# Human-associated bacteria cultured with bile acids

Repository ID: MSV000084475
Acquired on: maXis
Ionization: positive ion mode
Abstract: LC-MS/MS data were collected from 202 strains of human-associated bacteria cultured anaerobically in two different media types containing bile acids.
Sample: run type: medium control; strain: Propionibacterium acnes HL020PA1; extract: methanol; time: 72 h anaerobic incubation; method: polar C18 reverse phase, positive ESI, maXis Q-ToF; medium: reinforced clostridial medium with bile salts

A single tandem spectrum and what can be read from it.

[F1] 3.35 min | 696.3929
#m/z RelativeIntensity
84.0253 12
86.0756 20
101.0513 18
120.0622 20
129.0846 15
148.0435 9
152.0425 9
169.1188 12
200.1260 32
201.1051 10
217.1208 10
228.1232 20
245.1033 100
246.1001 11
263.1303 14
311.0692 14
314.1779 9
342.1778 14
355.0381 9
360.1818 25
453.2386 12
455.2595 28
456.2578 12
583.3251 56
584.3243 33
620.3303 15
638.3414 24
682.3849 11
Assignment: Ion C39H48F2N9O+; neutral C39H47F2N9O, RDBE 20; structure open.
Peaks:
101.0513 C4H6FN2+
120.0622 C5H8F2N+
169.1188 C6H13N6+
228.1232 C12H14N5+
245.1033 C10H11N7O+•
360.1818 C21H22N5O+
583.3251 C36H41F2N4O+
584.3243 C32H39FN9O+
620.3303 C37H40F2N7+ (loss of C2H8N2O)
638.3414 C37H42F2N7O+ (loss of C2H6N2)
